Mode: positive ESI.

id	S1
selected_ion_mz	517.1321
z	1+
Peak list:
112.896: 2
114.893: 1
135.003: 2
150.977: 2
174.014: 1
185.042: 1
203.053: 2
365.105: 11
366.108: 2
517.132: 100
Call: Unassigned. Elutes at 0.3 min.

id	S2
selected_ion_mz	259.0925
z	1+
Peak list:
70.065: 4 C4H8N+
84.044: 35 C4H6NO+
114.055: 4
128.071: 5 C6H10NO2+
130.050: 100 C5H8NO3+
138.091: 5 C8H12NO+
156.102: 4 C8H14NO2+
181.098: 12 C9H13N2O2+
199.108: 6
241.083: 5 C10H13N2O5+
Call: Composition C10H15N2O6+; not identified further. Class: Carboxylic acids and derivatives. Confidence 1.00. Elutes at 0.4 min.

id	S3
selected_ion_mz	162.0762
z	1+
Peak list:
72.081: 39 C4H10N+
74.060: 60 C3H8NO+
84.960: 18
102.055: 44 C4H8NO2+
105.034: 79
116.071: 23 C5H10NO2+
116.107: 20
120.065: 100 C4H10NO3+
131.049: 27
144.065: 18 C6H10NO3+
Call: C6H12NO4+; most likely C6H11NO4 as [M+H]+. No structure assigned. Class: Carboxylic acids and derivatives. Confidence 0.97. Elutes at 0.4 min.

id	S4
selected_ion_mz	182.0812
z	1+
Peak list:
112.967: 35
119.049: 15 C8H7O+
123.044: 31 C7H7O2+
128.019: 24
130.977: 20
136.076: 100 C8H10NO+
147.044: 17 C9H7O2+
158.972: 27
165.054: 53 C9H9O3+
182.080: 24 precursor
Call: C9H12NO3+; most likely C9H11NO3 as [M+H]+. No structure assigned. Confidence 1.00. Elutes at 0.3 min.
Candidates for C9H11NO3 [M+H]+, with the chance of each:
- 0.26 Tyrosine, NC(Cc1ccc(O)cc1)C(=O)O
- 0.08 o-Tyrosine, NC(Cc1ccccc1O)C(=O)O
- 0.04 2-[(2-hydroxyphenyl)methylamino]acetic acid, O=C(O)CNCc1ccccc1O
- 0.62 not listed

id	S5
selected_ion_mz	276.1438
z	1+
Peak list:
70.065: 16 C4H8N+
84.081: 21 C5H10N+
113.964: 20
114.055: 100 C5H8NO2+
130.086: 16 C6H12NO2+
153.091: 18 C9H13O2+
216.123: 32 C10H18NO4+
230.139: 25 C11H20NO4+
258.133: 26 C12H20NO5+
276.143: 53 precursor
Call: C12H22NO6+; most likely C12H21NO6 as [M+H]+. No structure assigned. Confidence 0.92. Elutes at 0.5 min.

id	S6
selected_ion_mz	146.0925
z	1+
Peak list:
60.056: 12
84.081: 12
86.060: 32 C4H8NO+
87.044: 61 C4H7O2+
104.071: 14 C4H10NO2+
111.055: 5 C5H7N2O+
128.082: 12 C5H10N3O+
129.066: 3 C5H9N2O2+
130.086: 7
146.092: 100 precursor
Call: C5H12N3O2+; most likely C5H11N3O2 as [M+H]+. No structure assigned. Class: Carboxylic acids and derivatives. Confidence 1.00. Elutes at 0.3 min.
Candidates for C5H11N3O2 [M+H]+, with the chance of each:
- 0.46 4-guanidinobutanoic acid, NC(N)=NCCCC(=O)O
- 0.17 4-(hydrazinylmethylideneamino)butanoic acid, NN=CNCCCC(=O)O
- 0.37 not listed

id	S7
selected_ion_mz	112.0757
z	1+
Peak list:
56.050: 5 C3H6N+
67.054: 37 C5H7+
69.034: 18 C4H5O+
69.070: 35 C5H9+
70.065: 100 C4H8N+
84.081: 32 C5H10N+
94.065: 7 C6H8N+
95.049: 14 C6H7O+
96.044: 12 C5H6NO+
112.076: 51 precursor
Call: Composition C6H10NO+; not identified further. Confidence 0.99. Elutes at 0.5 min.

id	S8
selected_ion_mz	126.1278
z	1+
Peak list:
70.065: 5 C4H8N+
81.045: 14
84.081: 100 C5H10N+
84.960: 47
85.084: 3
85.089: 14
102.970: 13
120.981: 9
126.128: 57 precursor
Call: Composition C8H16N+; not identified further. Confidence 0.96. Elutes at 0.3 min.
Candidates, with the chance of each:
- 0.22 dimethyl-bis(prop-2-enyl)azanium, C=CC[N+](C)(C)CC=C as [M]+
- 0.09 1-methyl-1-prop-2-enylpyrrolidin-1-ium, C=CC[N+]1(C)CCCC1 as [M]+
- 0.04 1-prop-2-enylpiperidine, C=CCN1CCCCC1 as [M+H]+
- 0.65 not listed

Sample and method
Source given for the study: built environment
Instrument: Q Exactive
Extract: 50% ethanol
Material: metal surface swab
Surface location: stair_handrail
Setting: office building
Method: C18 positive ESI Q Exactive Plus
Title: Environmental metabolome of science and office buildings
